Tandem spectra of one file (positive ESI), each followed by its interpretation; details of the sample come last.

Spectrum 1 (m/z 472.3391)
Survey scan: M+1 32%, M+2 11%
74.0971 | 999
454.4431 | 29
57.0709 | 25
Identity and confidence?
No confident match or formula. RT 966 s. Collision energy 30.

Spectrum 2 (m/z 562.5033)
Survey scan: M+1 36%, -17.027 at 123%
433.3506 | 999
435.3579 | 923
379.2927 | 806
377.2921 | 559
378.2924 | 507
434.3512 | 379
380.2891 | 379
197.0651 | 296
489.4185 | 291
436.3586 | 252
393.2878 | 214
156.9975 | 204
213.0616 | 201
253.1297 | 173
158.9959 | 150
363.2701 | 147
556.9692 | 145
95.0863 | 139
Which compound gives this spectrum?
Not annotated. RT 966 s. Collision energy 30.

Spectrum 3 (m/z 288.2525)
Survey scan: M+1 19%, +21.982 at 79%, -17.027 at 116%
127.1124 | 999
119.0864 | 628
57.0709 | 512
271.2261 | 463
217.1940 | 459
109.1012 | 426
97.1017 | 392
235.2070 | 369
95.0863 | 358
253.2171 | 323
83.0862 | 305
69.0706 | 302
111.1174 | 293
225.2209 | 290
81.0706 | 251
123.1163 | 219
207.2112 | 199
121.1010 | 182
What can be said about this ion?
C16H34NO3+; most likely C16H30O3 as [M+NH4]+. No structure assigned. Estimated probability 0.96. RT 967 s. Collision energy 30.
Assigned peaks: 57.0709: C4H9+; 69.0706: C5H9+; 81.0706: C6H9+; 83.0862: C6H11+; 95.0863: C7H11+ (loss of C9H23NO3); 97.1017: C7H13+ (loss of C9H21NO3); 109.1012: C8H13+ (loss of C8H21NO3); 111.1174: C8H15+ (loss of C8H19NO3); 119.0864: C9H11+ (loss of C7H23NO3); 121.1010: C9H13+ (loss of C7H21NO3); 123.1163: C9H15+ (loss of C7H19NO3); 127.1124: C8H15O+ (loss of C8H19NO2); 207.2112: C15H27+ (loss of CH7NO3); 235.2070: C16H27O+ (loss of 2 H2O + NH3); 253.2171: C16H29O2+ (loss of H2O + NH3)

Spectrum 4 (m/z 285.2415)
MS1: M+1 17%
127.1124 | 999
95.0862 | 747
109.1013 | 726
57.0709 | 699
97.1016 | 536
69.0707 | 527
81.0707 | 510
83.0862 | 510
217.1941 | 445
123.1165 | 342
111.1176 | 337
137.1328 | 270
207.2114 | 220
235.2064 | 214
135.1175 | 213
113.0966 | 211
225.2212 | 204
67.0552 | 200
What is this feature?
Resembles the [M+H-H2O]+ spectrum of FA 18:1;O2 (m/z 297.2424); the precursor differs by -C. That gives C17H33O3+. The link is tentative. RT 968 s. Collision energy 30.
Assigned peaks: 57.0709: C4H9+; 67.0552: C5H7+; 69.0707: C5H9+; 81.0707: C6H9+; 83.0862: C6H11+; 95.0862: C7H11+ (loss of C10H22O3); 97.1016: C7H13+ (loss of C10H20O3); 109.1013: C8H13+ (loss of C9H20O3); 111.1176: C8H15+ (loss of C9H18O3); 113.0966: C7H13O+ (loss of C10H20O2); 123.1165: C9H15+ (loss of C8H18O3); 127.1124: C8H15O+ (loss of C9H18O2); 135.1175: C10H15+ (loss of C7H18O3); 137.1328: C10H17+ (loss of C7H16O3)

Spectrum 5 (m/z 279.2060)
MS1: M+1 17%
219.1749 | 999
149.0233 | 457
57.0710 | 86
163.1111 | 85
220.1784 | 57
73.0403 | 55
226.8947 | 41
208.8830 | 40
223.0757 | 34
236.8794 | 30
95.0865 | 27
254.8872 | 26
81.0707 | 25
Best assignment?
C16H27N2O2+; most likely C16H26N2O2 as [M+H]+. No structure assigned. Class: Benzene and substituted derivatives. Estimated probability 0.97. RT 968 s. Collision energy 30.
Assigned peaks: 57.0710: C4H9+; 73.0403: C2H5N2O+; 219.1749: C15H23O+ (loss of CH4N2O)
Structure candidates for C16H26N2O2 [M+H]+, most likely first: (3,5-ditert-butyl-4-hydroxyphenyl)methylurea, CC(C)(C)c1cc(CNC(N)=O)cc(C(C)(C)C)c1O (0.26); CN(Cc1cc(C(C)(C)C)c(O)c(C(C)(C)C)c1)N=O (in silico) (0.12); other (0.62)

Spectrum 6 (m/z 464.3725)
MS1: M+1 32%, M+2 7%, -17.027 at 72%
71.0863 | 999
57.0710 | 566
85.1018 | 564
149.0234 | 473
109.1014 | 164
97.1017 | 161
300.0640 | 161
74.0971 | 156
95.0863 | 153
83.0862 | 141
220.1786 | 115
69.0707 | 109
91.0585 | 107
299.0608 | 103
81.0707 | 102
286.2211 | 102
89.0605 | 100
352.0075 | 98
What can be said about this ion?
Ion formula C28H50NO4+; adduct and structure open. Estimated probability 1.00. RT 971 s. Collision energy 30.
Assigned peaks: 57.0710: C4H9+; 69.0707: C5H9+; 71.0863: C5H11+; 81.0707: C6H9+; 83.0862: C6H11+; 85.1018: C6H13+; 95.0863: C7H11+; 97.1017: C7H13+; 109.1014: C8H13+; 149.0234: C8H5O3+

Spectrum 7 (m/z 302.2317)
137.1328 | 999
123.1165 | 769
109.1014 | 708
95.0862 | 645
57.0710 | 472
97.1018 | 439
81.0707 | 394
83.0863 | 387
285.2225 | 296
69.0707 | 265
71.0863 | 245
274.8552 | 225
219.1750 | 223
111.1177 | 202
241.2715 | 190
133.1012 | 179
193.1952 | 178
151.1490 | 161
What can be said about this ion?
C16H32NO4+; most likely C16H28O4 as [M+NH4]+. No structure assigned. Estimated probability 0.91. RT 971 s. Collision energy 30.
Assigned peaks: 57.0710: C4H9+; 69.0707: C5H9+; 71.0863: C5H11+; 81.0707: C6H9+; 83.0863: C6H11+; 95.0862: C7H11+; 97.1018: C7H13+; 109.1014: C8H13+ (loss of C8H19NO4); 111.1177: C8H15+ (loss of C8H17NO4); 123.1165: C9H15+ (loss of C7H17NO4); 133.1012: C10H13+ (loss of C6H19NO4); 137.1328: C10H17+ (loss of C6H15NO4); 151.1490: C11H19+ (loss of C5H13NO4); 193.1952: C14H25+ (loss of C2H7NO4); 219.1750: C15H23O+ (loss of CH9NO3)

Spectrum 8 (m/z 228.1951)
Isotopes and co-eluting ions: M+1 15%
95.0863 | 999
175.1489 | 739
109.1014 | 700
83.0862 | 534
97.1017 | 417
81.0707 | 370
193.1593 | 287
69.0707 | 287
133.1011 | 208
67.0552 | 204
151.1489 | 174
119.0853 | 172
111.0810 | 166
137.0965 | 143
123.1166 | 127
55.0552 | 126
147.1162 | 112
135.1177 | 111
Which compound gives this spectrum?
Ion formula C13H26NO2+; adduct and structure open. Class: Fatty Acyls. Estimated probability 1.00. RT 972 s. Collision energy 30.
Assigned peaks: 55.0552: C4H7+ (loss of C9H19NO2); 67.0552: C5H7+ (loss of C8H19NO2); 69.0707: C5H9+ (loss of C8H17NO2); 81.0707: C6H9+ (loss of C7H17NO2); 83.0862: C6H11+ (loss of C7H15NO2); 95.0863: C7H11+ (loss of C6H15NO2); 97.1017: C7H13+ (loss of C6H13NO2); 109.1014: C8H13+ (loss of C5H13NO2); 111.0810: C7H11O+ (loss of C6H15NO); 119.0853: C9H11+ (loss of C4H15NO2); 123.1166: C9H15+ (loss of C4H11NO2); 133.1011: C10H13+ (loss of C3H13NO2); 135.1177: C10H15+ (loss of C3H11NO2); 151.1489: C11H19+ (loss of C2H7NO2); 175.1489: C13H19+ (loss of 2 H2O + NH3); 193.1593: C13H21O+ (loss of H2O + NH3)

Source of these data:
Source: Homo sapiens
Acquired on: Agilent 6545 QTOF
Sample: extract: 80% methanol; genotype: control (empty vector); material: breast cancer cells; strain: MDA-MB-231; chromatography: Reversed phase; Agilent InfityLab Poroshell 120 SB-C18 (100 x 2.1mm, 2.7um)
Dataset: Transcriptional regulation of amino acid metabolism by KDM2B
